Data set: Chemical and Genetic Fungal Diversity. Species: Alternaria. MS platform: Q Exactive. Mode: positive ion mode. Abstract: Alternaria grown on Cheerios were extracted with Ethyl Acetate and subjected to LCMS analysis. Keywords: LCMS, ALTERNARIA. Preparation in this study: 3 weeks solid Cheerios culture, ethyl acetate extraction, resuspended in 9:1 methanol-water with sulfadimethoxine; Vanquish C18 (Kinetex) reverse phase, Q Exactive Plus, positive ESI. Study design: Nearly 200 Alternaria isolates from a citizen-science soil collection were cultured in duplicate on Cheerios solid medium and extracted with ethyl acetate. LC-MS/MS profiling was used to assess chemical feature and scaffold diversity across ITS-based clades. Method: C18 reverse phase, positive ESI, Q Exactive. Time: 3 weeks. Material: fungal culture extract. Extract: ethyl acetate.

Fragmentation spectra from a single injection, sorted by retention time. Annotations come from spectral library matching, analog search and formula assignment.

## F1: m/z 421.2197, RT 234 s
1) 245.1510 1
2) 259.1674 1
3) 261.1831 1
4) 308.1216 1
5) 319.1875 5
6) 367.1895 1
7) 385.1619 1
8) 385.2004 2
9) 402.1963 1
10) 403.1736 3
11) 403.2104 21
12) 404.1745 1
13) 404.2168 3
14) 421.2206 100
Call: Likely formula C21H34O7 ([M+Na]+, ion C21H34NaO7+). (p = 0.96).
Peaks:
  261.1831 = C15H26NaO2+ (C6H8O5 lost)
  319.1875 = C17H28NaO4+ (C4H6O3 lost)
  403.2104 = C21H32NaO6+ (H2O lost)
  404.2168 = C21H33NaO6+•
  421.2206 = C21H34NaO7+ (precursor)

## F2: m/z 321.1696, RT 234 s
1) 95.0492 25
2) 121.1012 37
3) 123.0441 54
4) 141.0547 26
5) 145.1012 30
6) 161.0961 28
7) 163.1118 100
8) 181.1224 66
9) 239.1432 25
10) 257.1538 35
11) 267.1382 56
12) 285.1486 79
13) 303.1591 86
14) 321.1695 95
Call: The ion is C18H25O5+. (p = 1.00).
Peaks:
  95.0492 = C6H7O+
  123.0441 = C7H7O2+ (C11H18O3 lost)
  141.0547 = C7H9O3+ (C11H16O2 lost)
  145.1012 = C11H13+ (C7H12O5 lost)
  161.0961 = C11H13O+ (C7H12O4 lost)
  163.1118 = C11H15O+ (C7H10O4 lost)
  181.1224 = C11H17O2+ (C7H8O3 lost)
  239.1432 = C17H19O+ (CH6O4 lost)
  257.1538 = C17H21O2+ (CH2O2 + H2O lost)
  267.1382 = C18H19O2+ (3 H2O lost)
  285.1486 = C18H21O3+ (2 H2O lost)
  303.1591 = C18H23O4+ (H2O lost)
  321.1695 = C18H25O5+ (precursor)

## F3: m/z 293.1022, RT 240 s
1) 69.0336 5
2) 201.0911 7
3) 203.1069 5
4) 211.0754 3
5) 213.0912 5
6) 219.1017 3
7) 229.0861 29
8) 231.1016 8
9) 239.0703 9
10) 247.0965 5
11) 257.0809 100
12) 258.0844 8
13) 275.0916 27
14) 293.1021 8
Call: Altenuene, C15H16O6, [M+H]+, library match (level 2). SMILES COc1cc(O)c2c(c1)C1=CC(O)C(O)CC1(C)OC2=O. Class: Organoheterocyclic compounds > Benzopyrans.
Peaks:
  201.0911 = C13H13O2+ (C2H4O4 lost)
  203.1069 = C13H15O2+ (C2H2O4 lost)
  211.0754 = C14H11O2+ (CH6O4 lost)
  213.0912 = C14H13O2+ (CH4O4 lost)
  219.1017 = C13H15O3+ (C2H2O3 lost)
  229.0861 = C14H13O3+ (CH2O2 + H2O lost)
  231.1016 = C14H15O3+ (CH2O3 lost)
  239.0703 = C15H11O3+ (3 H2O lost)
  247.0965 = C14H15O4+ (CH2O2 lost)
  257.0809 = C15H13O4+ (2 H2O lost)
  275.0916 = C15H15O5+ (H2O lost)
  293.1021 = C15H17O6+ (precursor)

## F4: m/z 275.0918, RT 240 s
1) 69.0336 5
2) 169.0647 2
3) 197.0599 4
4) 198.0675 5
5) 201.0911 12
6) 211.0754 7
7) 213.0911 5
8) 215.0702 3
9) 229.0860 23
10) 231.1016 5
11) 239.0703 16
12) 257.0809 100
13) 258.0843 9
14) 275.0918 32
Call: The ion is C15H15O5+. Likely class: Benzopyrans. (p = 1.00).
Peaks:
  69.0336 = C4H5O+
  201.0911 = C13H13O2+ (C2H2O3 lost)
  211.0754 = C14H11O2+ (CH2O2 + H2O lost)
  213.0911 = C14H13O2+ (CH2O3 lost)
  229.0860 = C14H13O3+ (CH2O2 lost)
  231.1016 = C14H15O3+ (CO2 lost)
  239.0703 = C15H11O3+ (2 H2O lost)
  257.0809 = C15H13O4+ (H2O lost)
  275.0918 = C15H15O5+ (precursor)

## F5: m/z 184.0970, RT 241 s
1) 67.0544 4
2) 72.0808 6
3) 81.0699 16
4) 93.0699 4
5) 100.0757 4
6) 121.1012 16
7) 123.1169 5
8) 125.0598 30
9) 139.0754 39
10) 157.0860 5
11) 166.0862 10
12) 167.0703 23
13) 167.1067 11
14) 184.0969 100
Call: Likely formula C9H13NO3 ([M+H]+, ion C9H14NO3+). (p = 0.92).
Peaks:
  67.0544 = C5H7+ (C4H7NO3 lost)
  72.0808 = C4H10N+ (C5H4O3 lost)
  81.0699 = C6H9+ (C3H5NO3 lost)
  93.0699 = C7H9+ (C2H5NO3 lost)
  100.0757 = C5H10NO+ (C4H4O2 lost)
  125.0598 = C7H9O2+ (C2H5NO lost)
  139.0754 = C8H11O2+ (CH3NO lost)
  157.0860 = C8H13O3+ (HCN lost)
  166.0862 = C9H12NO2+ (H2O lost)
  167.0703 = C9H11O3+ (NH3 lost)
  184.0969 = C9H14NO3+ (precursor)
Candidates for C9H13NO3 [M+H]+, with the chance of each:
  3-Aipta, CC(=O)C1=C(O)C(C(C)C)NC1=O 20%
  none of these 80%

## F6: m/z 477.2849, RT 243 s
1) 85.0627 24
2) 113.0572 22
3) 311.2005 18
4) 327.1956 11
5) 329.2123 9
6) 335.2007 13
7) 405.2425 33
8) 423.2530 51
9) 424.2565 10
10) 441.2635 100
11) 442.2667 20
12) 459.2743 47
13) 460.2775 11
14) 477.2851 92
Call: The ion is C27H41O7+. (p = 1.00).
Peaks:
  311.2005 = C21H27O2+ (C6H14O5 lost)
  327.1956 = C21H27O3+ (C6H14O4 lost)
  329.2123 = C21H29O3+ (C6H12O4 lost)
  405.2425 = C27H33O3+ (H8O4 lost)
  423.2530 = C27H35O4+ (3 H2O lost)
  441.2635 = C27H37O5+ (2 H2O lost)
  459.2743 = C27H39O6+ (H2O lost)
  477.2851 = C27H41O7+ (precursor)

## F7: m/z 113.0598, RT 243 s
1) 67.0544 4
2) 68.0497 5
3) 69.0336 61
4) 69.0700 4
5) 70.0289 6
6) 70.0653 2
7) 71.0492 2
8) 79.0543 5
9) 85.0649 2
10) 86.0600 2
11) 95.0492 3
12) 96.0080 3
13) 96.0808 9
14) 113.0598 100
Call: The ion is C6H9O2+. (p = 1.00).
Peaks:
  67.0544 = C5H7+ (CH2O2 lost)
  69.0336 = C4H5O+ (C2H4O lost)
  69.0700 = C5H9+ (CO2 lost)
  95.0492 = C6H7O+ (H2O lost)
  113.0598 = C6H9O2+ (precursor)
Candidates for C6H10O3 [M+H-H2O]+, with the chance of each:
  (Hydroxyethyl)methacrylate, C=C(C)C(=O)OCCO 39%
  none of these 61%

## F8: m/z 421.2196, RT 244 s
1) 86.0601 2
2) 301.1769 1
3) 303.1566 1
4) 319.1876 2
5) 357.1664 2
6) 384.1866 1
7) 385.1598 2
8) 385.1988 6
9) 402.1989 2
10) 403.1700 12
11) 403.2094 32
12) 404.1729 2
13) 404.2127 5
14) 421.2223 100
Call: Likely formula C21H34O7 ([M+Na]+, ion C21H34NaO7+). (p = 0.92).
Peaks:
  319.1876 = C17H28NaO4+ (C4H6O3 lost)
  403.2094 = C21H32NaO6+ (H2O lost)
  421.2223 = C21H34NaO7+ (precursor)

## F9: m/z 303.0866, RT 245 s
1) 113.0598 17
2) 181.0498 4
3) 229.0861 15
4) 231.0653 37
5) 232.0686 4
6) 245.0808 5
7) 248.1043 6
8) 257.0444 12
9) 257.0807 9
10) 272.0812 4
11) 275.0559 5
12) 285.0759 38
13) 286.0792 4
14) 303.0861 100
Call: Likely formula C16H14O6 ([M+H]+, ion C16H15O6+). (p = 0.96).
Peaks:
  113.0598 = C6H9O2+ (C10H6O4 lost)
  181.0498 = C9H9O4+ (C7H6O2 lost)
  229.0861 = C14H13O3+ (C2H2O3 lost)
  231.0653 = C13H11O4+ (C3H4O2 lost)
  245.0808 = C14H13O4+ (C2H2O2 lost)
  257.0444 = C14H9O5+ (C2H6O lost)
  257.0807 = C15H13O4+ (CH2O2 lost)
  275.0559 = C14H11O6+ (C2H4 lost)
  285.0759 = C16H13O5+ (H2O lost)
  303.0861 = C16H15O6+ (precursor)

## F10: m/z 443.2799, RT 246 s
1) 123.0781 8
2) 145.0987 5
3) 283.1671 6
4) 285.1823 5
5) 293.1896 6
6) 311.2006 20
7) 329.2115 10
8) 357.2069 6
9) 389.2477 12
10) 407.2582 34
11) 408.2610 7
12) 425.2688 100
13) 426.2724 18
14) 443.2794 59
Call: The ion is C27H39O5+. (p = 1.00).
Peaks:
  293.1896 = C21H25O+ (C6H14O4 lost)
  311.2006 = C21H27O2+ (C6H12O3 lost)
  329.2115 = C21H29O3+ (C6H10O2 lost)
  357.2069 = C22H29O4+ (C5H10O lost)
  389.2477 = C27H33O2+ (3 H2O lost)
  407.2582 = C27H35O3+ (2 H2O lost)
  425.2688 = C27H37O4+ (H2O lost)
  443.2794 = C27H39O5+ (precursor)

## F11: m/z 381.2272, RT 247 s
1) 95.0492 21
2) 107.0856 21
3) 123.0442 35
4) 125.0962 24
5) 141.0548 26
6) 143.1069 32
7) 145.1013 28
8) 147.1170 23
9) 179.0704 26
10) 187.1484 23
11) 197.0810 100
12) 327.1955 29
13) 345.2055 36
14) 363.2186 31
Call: The ion is C21H33O6+. (p = 1.00).
Peaks:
  95.0492 = C6H7O+
  107.0856 = C8H11+
  123.0442 = C7H7O2+
  125.0962 = C8H13O+
  141.0548 = C7H9O3+
  143.1069 = C8H15O2+
  145.1013 = C11H13+
  147.1170 = C11H15+
  179.0704 = C10H11O3+
  187.1484 = C14H19+ (C7H14O6 lost)
  197.0810 = C10H13O4+ (C11H20O2 lost)
  327.1955 = C21H27O3+ (3 H2O lost)
  345.2055 = C21H29O4+ (2 H2O lost)

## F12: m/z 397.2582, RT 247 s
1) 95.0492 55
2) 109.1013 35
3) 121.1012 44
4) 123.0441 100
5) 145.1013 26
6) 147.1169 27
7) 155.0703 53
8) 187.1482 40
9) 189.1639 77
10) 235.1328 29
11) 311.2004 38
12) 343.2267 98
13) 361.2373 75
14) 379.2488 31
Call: The ion is C22H37O6+. Likely class: Prenol lipids. (p = 1.00).
Peaks:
  95.0492 = C6H7O+
  109.1013 = C8H13+
  123.0441 = C7H7O2+
  145.1013 = C11H13+
  147.1169 = C11H15+
  155.0703 = C8H11O3+
  187.1482 = C14H19+
  189.1639 = C14H21+
  235.1328 = C14H19O3+ (C8H18O3 lost)
  311.2004 = C21H27O2+ (CH10O4 lost)
  343.2267 = C22H31O3+ (3 H2O lost)
  361.2373 = C22H33O4+ (2 H2O lost)
  379.2488 = C22H35O5+ (H2O lost)

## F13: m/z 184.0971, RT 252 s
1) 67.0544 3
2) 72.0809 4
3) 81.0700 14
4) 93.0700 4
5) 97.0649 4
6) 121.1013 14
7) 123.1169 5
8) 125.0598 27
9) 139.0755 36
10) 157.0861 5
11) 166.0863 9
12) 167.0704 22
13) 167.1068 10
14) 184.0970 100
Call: Likely formula C9H13NO3 ([M+H]+, ion C9H14NO3+). (p = 0.92).
Peaks:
  67.0544 = C5H7+ (C4H7NO3 lost)
  72.0809 = C4H10N+ (C5H4O3 lost)
  81.0700 = C6H9+ (C3H5NO3 lost)
  93.0700 = C7H9+ (C2H5NO3 lost)
  97.0649 = C6H9O+ (C3H5NO2 lost)
  125.0598 = C7H9O2+ (C2H5NO lost)
  139.0755 = C8H11O2+ (CH3NO lost)
  157.0861 = C8H13O3+ (HCN lost)
  166.0863 = C9H12NO2+ (H2O lost)
  167.0704 = C9H11O3+ (NH3 lost)
  184.0970 = C9H14NO3+ (precursor)
Candidates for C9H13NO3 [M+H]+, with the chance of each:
  3-Aipta, CC(=O)C1=C(O)C(C(C)C)NC1=O 20%
  none of these 80%

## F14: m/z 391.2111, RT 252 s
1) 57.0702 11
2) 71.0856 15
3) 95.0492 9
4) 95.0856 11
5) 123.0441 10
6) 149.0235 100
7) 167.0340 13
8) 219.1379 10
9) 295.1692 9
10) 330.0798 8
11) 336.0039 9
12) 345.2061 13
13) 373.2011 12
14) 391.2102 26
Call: The ion is C22H31O6+. (p = 0.90).
Peaks:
  57.0702 = C4H9+
  71.0856 = C5H11+
  95.0492 = C6H7O+
  95.0856 = C7H11+
  123.0441 = C7H7O2+
  149.0235 = C8H5O3+
  167.0340 = C8H7O4+
  219.1379 = C14H19O2+ (C8H12O4 lost)
  295.1692 = C20H23O2+ (C2H8O4 lost)
  345.2061 = C21H29O4+ (CH2O2 lost)
  373.2011 = C22H29O5+ (H2O lost)
  391.2102 = C22H31O6+ (precursor)

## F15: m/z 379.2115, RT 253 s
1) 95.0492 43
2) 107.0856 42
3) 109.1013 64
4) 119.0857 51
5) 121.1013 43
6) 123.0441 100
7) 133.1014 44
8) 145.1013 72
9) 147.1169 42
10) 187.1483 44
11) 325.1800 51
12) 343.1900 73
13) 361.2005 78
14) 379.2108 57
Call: Likely formula C21H30O6 ([M+H]+, ion C21H31O6+). (p = 0.91).
Peaks:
  95.0492 = C6H7O+
  107.0856 = C8H11+
  109.1013 = C8H13+
  119.0857 = C9H11+
  123.0441 = C7H7O2+
  133.1014 = C10H13+
  145.1013 = C11H13+
  147.1169 = C11H15+
  187.1483 = C14H19+ (C7H12O6 lost)
  325.1800 = C21H25O3+ (3 H2O lost)
  343.1900 = C21H27O4+ (2 H2O lost)
  361.2005 = C21H29O5+ (H2O lost)
  379.2108 = C21H31O6+ (precursor)

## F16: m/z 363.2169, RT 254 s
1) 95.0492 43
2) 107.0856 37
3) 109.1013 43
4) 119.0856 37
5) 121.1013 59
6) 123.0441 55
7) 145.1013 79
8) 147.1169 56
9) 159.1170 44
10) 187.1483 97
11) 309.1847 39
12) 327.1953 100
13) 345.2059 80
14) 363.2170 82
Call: The ion is C21H31O5+. (p = 1.00).
Peaks:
  95.0492 = C6H7O+
  107.0856 = C8H11+
  109.1013 = C8H13+
  119.0856 = C9H11+
  123.0441 = C7H7O2+
  145.1013 = C11H13+
  147.1169 = C11H15+
  159.1170 = C12H15+
  187.1483 = C14H19+ (C7H12O5 lost)
  309.1847 = C21H25O2+ (3 H2O lost)
  327.1953 = C21H27O3+ (2 H2O lost)
  345.2059 = C21H29O4+ (H2O lost)
  363.2170 = C21H31O5+ (precursor)

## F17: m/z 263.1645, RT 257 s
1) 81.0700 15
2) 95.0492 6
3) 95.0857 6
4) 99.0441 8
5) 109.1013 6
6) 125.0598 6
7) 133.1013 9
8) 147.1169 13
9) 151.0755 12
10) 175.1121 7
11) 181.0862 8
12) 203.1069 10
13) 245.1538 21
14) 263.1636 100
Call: The ion is C16H23O3+. (p = 1.00).
Peaks:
  81.0700 = C6H9+ (C10H14O3 lost)
  95.0492 = C6H7O+ (C10H16O2 lost)
  95.0857 = C7H11+ (C9H12O3 lost)
  99.0441 = C5H7O2+ (C11H16O lost)
  109.1013 = C8H13+ (C8H10O3 lost)
  125.0598 = C7H9O2+ (C9H14O lost)
  133.1013 = C10H13+ (C6H10O3 lost)
  147.1169 = C11H15+ (C5H8O3 lost)
  151.0755 = C9H11O2+ (C7H12O lost)
  175.1121 = C12H15O+ (C4H8O2 lost)
  181.0862 = C10H13O3+ (C6H10 lost)
  203.1069 = C13H15O2+ (C3H8O lost)
  245.1538 = C16H21O2+ (H2O lost)
  263.1636 = C16H23O3+ (precursor)
Candidates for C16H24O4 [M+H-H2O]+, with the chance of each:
  CC1CCCC=CC2CC(O)CC2C(O)C=CC(=O)O1 28%
  none of these 72%

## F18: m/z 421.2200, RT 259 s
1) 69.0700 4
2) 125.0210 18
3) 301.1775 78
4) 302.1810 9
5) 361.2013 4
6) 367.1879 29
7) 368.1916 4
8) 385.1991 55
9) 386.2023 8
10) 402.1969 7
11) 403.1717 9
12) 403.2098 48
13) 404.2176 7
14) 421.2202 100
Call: Likely formula C21H34O7 ([M+Na]+, ion C21H34NaO7+). (p = 0.95).
Peaks:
  69.0700 = C5H9+
  125.0210 = C4H6NaO3+
  301.1775 = C17H26NaO3+ (C4H8O4 lost)
  361.2013 = C21H29O5+ (H5NaO2 lost)
  403.2098 = C21H32NaO6+ (H2O lost)
  421.2202 = C21H34NaO7+ (precursor)

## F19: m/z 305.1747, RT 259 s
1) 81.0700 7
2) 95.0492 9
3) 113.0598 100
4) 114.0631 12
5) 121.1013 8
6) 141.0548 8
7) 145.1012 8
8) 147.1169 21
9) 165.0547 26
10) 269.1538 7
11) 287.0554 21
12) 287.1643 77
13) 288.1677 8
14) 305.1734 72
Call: The ion is C18H25O4+. (p = 1.00).
Peaks:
  81.0700 = C6H9+
  95.0492 = C6H7O+
  113.0598 = C6H9O2+ (C12H16O2 lost)
  141.0548 = C7H9O3+ (C11H16O lost)
  145.1012 = C11H13+ (C7H12O4 lost)
  147.1169 = C11H15+ (C7H10O4 lost)
  165.0547 = C9H9O3+ (C9H16O lost)
  269.1538 = C18H21O2+ (2 H2O lost)
  287.1643 = C18H23O3+ (H2O lost)
  305.1734 = C18H25O4+ (precursor)

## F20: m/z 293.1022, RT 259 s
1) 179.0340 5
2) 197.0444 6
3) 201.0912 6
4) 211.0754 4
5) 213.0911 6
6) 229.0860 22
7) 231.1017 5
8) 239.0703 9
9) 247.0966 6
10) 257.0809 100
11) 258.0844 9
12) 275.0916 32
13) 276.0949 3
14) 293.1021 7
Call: Neutral formula C15H16O6 ([M+H]+); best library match Altenuene, SMILES COc1cc(O)c2c(c1)C1=CC(O)C(O)CC1(C)OC2=O. A positional isomer or stereoisomer could give the same spectrum.
Peaks:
  179.0340 = C9H7O4+ (C6H10O2 lost)
  201.0912 = C13H13O2+ (C2H4O4 lost)
  211.0754 = C14H11O2+ (CH6O4 lost)
  213.0911 = C14H13O2+ (CH4O4 lost)
  229.0860 = C14H13O3+ (CH2O2 + H2O lost)
  231.1017 = C14H15O3+ (CH2O3 lost)
  239.0703 = C15H11O3+ (3 H2O lost)
  247.0966 = C14H15O4+ (CH2O2 lost)
  257.0809 = C15H13O4+ (2 H2O lost)
  275.0916 = C15H15O5+ (H2O lost)
  293.1021 = C15H17O6+ (precursor)

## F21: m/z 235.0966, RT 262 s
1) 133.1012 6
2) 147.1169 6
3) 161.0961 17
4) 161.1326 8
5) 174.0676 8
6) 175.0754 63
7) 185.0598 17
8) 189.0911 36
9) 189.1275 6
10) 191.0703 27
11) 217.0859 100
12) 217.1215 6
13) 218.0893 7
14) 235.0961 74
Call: Likely formula C13H14O4 ([M+H]+, ion C13H15O4+). (p = 0.83).
Peaks:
  133.1012 = C10H13+ (C3H2O4 lost)
  147.1169 = C11H15+ (C2O4 lost)
  161.0961 = C11H13O+ (C2H2O3 lost)
  175.0754 = C11H11O2+ (C2H4O2 lost)
  185.0598 = C12H9O2+ (CH6O2 lost)
  189.0911 = C12H13O2+ (CH2O2 lost)
  191.0703 = C11H11O3+ (C2H4O lost)
  217.0859 = C13H13O3+ (H2O lost)
  235.0961 = C13H15O4+ (precursor)

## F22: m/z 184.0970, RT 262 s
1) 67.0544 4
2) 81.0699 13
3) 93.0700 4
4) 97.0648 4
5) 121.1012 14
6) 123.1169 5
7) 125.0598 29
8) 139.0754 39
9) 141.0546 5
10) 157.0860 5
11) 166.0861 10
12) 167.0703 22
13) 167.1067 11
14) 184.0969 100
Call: Likely formula C9H13NO3 ([M+H]+, ion C9H14NO3+). (p = 0.93).
Peaks:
  67.0544 = C5H7+ (C4H7NO3 lost)
  81.0699 = C6H9+ (C3H5NO3 lost)
  93.0700 = C7H9+ (C2H5NO3 lost)
  97.0648 = C6H9O+ (C3H5NO2 lost)
  125.0598 = C7H9O2+ (C2H5NO lost)
  139.0754 = C8H11O2+ (CH3NO lost)
  141.0546 = C7H9O3+ (C2H5N lost)
  157.0860 = C8H13O3+ (HCN lost)
  166.0861 = C9H12NO2+ (H2O lost)
  167.0703 = C9H11O3+ (NH3 lost)
  184.0969 = C9H14NO3+ (precursor)
Candidates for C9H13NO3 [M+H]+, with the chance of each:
  3-Aipta, CC(=O)C1=C(O)C(C(C)C)NC1=O 20%
  none of these 80%

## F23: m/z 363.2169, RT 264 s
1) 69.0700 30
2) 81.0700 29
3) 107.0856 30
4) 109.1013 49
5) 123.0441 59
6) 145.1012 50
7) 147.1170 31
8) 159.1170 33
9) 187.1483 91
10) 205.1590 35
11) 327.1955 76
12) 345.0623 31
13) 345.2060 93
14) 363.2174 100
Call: The ion is C21H31O5+. (p = 1.00).
Peaks:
  69.0700 = C5H9+
  81.0700 = C6H9+
  107.0856 = C8H11+
  109.1013 = C8H13+
  123.0441 = C7H7O2+
  145.1012 = C11H13+
  147.1170 = C11H15+
  159.1170 = C12H15+
  187.1483 = C14H19+ (C7H12O5 lost)
  205.1590 = C14H21O+ (C7H10O4 lost)
  327.1955 = C21H27O3+ (2 H2O lost)
  345.2060 = C21H29O4+ (H2O lost)
  363.2174 = C21H31O5+ (precursor)

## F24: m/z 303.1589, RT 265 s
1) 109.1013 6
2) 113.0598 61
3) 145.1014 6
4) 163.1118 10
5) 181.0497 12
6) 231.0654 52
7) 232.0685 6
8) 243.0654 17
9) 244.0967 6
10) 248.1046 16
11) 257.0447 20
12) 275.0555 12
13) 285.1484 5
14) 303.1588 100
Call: The ion is C18H23O4+. (p = 0.98).
Peaks:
  109.1013 = C8H13+ (C10H10O4 lost)
  113.0598 = C6H9O2+ (C12H14O2 lost)
  145.1014 = C11H13+ (C7H10O4 lost)
  163.1118 = C11H15O+ (C7H8O3 lost)
  181.0497 = C9H9O4+ (C9H14 lost)
  231.0654 = C13H11O4+ (C5H12 lost)
  248.1046 = C14H16O4+•
  285.1484 = C18H21O3+ (H2O lost)
  303.1588 = C18H23O4+ (precursor)
Candidates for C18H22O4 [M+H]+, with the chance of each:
  prosolanapyrone III, CC=CC=CCCCCC=Cc1cc(OC)c(C=O)c(=O)o1 18%
  Solanapyrone A, COc1cc(C2C(C)C=CC3CCCCC32)oc(=O)c1C=O 15%
  none of these 67%

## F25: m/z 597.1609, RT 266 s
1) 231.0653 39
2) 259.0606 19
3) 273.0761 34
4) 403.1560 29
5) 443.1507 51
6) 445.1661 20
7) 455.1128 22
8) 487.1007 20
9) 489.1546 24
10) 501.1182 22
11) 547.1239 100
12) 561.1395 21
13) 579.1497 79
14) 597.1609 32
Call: Likely formula C30H28O13 ([M+H]+, ion C30H29O13+). (p = 0.92).
Peaks:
  231.0653 = C13H11O4+
  259.0606 = C14H11O5+
  273.0761 = C15H13O5+
  445.1661 = C27H25O6+ (C3H4O7 lost)
  455.1128 = C27H19O7+ (C3H10O6 lost)
  489.1546 = C28H25O8+ (C2H4O5 lost)
  501.1182 = C28H21O9+ (C2H8O4 lost)
  547.1239 = C29H23O11+ (CH6O2 lost)
  561.1395 = C30H25O11+ (2 H2O lost)
  579.1497 = C30H27O12+ (H2O lost)
  597.1609 = C30H29O13+ (precursor)

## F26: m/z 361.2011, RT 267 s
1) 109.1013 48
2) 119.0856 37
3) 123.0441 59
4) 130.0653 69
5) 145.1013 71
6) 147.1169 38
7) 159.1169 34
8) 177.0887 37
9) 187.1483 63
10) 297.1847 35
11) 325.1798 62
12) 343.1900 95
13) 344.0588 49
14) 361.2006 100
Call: The ion is C21H29O5+. (p = 1.00).
Peaks:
  109.1013 = C8H13+
  119.0856 = C9H11+
  123.0441 = C7H7O2+
  145.1013 = C11H13+
  147.1169 = C11H15+
  159.1169 = C12H15+
  187.1483 = C14H19+ (C7H10O5 lost)
  297.1847 = C20H25O2+ (CH2O2 + H2O lost)
  325.1798 = C21H25O3+ (2 H2O lost)
  343.1900 = C21H27O4+ (H2O lost)
  361.2006 = C21H29O5+ (precursor)

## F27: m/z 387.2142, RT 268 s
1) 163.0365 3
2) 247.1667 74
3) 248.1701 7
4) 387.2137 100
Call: Likely formula C21H32O5 ([M+Na]+, ion C21H32NaO5+). (p = 0.98).
Peaks:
  163.0365 = C7H8NaO3+
  247.1667 = C14H24NaO2+ (C7H8O3 lost)
  387.2137 = C21H32NaO5+ (precursor)
Candidates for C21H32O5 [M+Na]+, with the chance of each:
  Talarolutin B, CC1CC(=O)C2=C(O1)OC1(C)CCC3C(C)(C)C(O)CC(O)C3(C)C1C2 22%
  Tricycloalternarene 6a, CC(CCC(O)C(C)(C)O)C1=CCC2(C)OC3=C(CC12)C(=O)CCC3O 11%
  Tricycloalternarene E, CC(CO)CCCC(C)C1=CCC2(C)OC3=C(CC12O)C(=O)C(O)CC3 11%
  Tricycloalternarene 6b, CC(CCC(O)C(C)(C)O)C1=CCC2(C)OC3=C(CC12)C(=O)C(O)CC3 8%
  none of these 48%

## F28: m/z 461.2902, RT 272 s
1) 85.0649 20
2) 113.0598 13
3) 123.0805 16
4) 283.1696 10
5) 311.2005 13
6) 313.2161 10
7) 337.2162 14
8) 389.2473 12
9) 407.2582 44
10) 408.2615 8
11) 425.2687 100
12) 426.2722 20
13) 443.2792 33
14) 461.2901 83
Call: The ion is C27H41O6+. Likely class: Steroids and steroid derivatives. (p = 0.98).
Peaks:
  85.0649 = C5H9O+
  113.0598 = C6H9O2+
  123.0805 = C8H11O+
  283.1696 = C19H23O2+ (C8H18O4 lost)
  311.2005 = C21H27O2+ (C6H14O4 lost)
  313.2161 = C21H29O2+ (C6H12O4 lost)
  389.2473 = C27H33O2+ (H8O4 lost)
  407.2582 = C27H35O3+ (3 H2O lost)
  425.2687 = C27H37O4+ (2 H2O lost)
  443.2792 = C27H39O5+ (H2O lost)
  461.2901 = C27H41O6+ (precursor)

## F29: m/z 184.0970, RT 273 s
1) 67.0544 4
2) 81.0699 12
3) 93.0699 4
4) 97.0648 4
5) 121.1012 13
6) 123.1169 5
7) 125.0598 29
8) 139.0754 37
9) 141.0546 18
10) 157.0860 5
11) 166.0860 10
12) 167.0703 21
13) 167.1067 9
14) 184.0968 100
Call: Likely formula C9H13NO3 ([M+H]+, ion C9H14NO3+). (p = 0.93).
Peaks:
  67.0544 = C5H7+ (C4H7NO3 lost)
  81.0699 = C6H9+ (C3H5NO3 lost)
  93.0699 = C7H9+ (C2H5NO3 lost)
  97.0648 = C6H9O+ (C3H5NO2 lost)
  125.0598 = C7H9O2+ (C2H5NO lost)
  139.0754 = C8H11O2+ (CH3NO lost)
  141.0546 = C7H9O3+ (C2H5N lost)
  157.0860 = C8H13O3+ (HCN lost)
  166.0860 = C9H12NO2+ (H2O lost)
  167.0703 = C9H11O3+ (NH3 lost)
  184.0968 = C9H14NO3+ (precursor)
Candidates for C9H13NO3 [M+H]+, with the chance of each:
  3-Aipta, CC(=O)C1=C(O)C(C(C)C)NC1=O 20%
  none of these 80%

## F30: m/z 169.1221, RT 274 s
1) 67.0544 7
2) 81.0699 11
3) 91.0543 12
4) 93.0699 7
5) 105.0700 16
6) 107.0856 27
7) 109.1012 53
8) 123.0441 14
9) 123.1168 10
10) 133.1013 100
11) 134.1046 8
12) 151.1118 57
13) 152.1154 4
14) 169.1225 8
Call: The ion is C10H17O2+. Likely class: Lactones. (p = 1.00).
Peaks:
  67.0544 = C5H7+ (C5H10O2 lost)
  81.0699 = C6H9+ (C4H8O2 lost)
  91.0543 = C7H7+ (C3H10O2 lost)
  93.0699 = C7H9+ (C3H8O2 lost)
  105.0700 = C8H9+ (C2H8O2 lost)
  107.0856 = C8H11+ (C2H6O2 lost)
  109.1012 = C8H13+ (C2H4O2 lost)
  123.1168 = C9H15+ (CH2O2 lost)
  133.1013 = C10H13+ (2 H2O lost)
  151.1118 = C10H15O+ (H2O lost)
  169.1225 = C10H17O2+ (precursor)

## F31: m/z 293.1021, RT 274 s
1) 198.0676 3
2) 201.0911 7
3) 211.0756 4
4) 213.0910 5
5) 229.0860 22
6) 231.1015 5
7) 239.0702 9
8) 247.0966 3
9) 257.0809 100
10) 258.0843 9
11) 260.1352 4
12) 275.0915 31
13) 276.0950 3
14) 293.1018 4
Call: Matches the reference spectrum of Altenuene. Formula C15H16O6, ion [M+H]+, structure COc1cc(O)c2c(c1)C1=CC(O)C(O)CC1(C)OC2=O. Belongs to Benzopyrans.
Peaks:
  201.0911 = C13H13O2+ (C2H4O4 lost)
  211.0756 = C14H11O2+ (CH6O4 lost)
  213.0910 = C14H13O2+ (CH4O4 lost)
  229.0860 = C14H13O3+ (CH2O2 + H2O lost)
  231.1015 = C14H15O3+ (CH2O3 lost)
  239.0702 = C15H11O3+ (3 H2O lost)
  247.0966 = C14H15O4+ (CH2O2 lost)
  257.0809 = C15H13O4+ (2 H2O lost)
  275.0915 = C15H15O5+ (H2O lost)
  293.1018 = C15H17O6+ (precursor)

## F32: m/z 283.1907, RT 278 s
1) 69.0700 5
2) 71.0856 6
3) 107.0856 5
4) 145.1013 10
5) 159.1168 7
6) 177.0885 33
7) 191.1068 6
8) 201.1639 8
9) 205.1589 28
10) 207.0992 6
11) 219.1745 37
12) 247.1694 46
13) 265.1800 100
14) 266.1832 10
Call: Likely formula C16H26O4 ([M+H]+, ion C16H27O4+). (p = 0.96).
Peaks:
  69.0700 = C5H9+
  71.0856 = C5H11+
  107.0856 = C8H11+ (C8H16O4 lost)
  145.1013 = C11H13+ (C5H14O4 lost)
  201.1639 = C15H21+ (CH6O4 lost)
  205.1589 = C14H21O+ (C2H6O3 lost)
  219.1745 = C15H23O+ (CH2O2 + H2O lost)
  247.1694 = C16H23O2+ (2 H2O lost)
  265.1800 = C16H25O3+ (H2O lost)

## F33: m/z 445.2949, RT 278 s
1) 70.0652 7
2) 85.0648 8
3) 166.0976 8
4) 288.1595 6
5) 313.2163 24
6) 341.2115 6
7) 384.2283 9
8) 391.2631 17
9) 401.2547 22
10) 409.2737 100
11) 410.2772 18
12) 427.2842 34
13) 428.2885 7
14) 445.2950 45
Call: The ion is C27H41O5+. (p = 0.97).
Peaks:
  85.0648 = C5H9O+
  313.2163 = C21H29O2+ (C6H12O3 lost)
  341.2115 = C22H29O3+ (C5H12O2 lost)
  391.2631 = C27H35O2+ (3 H2O lost)
  409.2737 = C27H37O3+ (2 H2O lost)
  427.2842 = C27H39O4+ (H2O lost)
  445.2950 = C27H41O5+ (precursor)
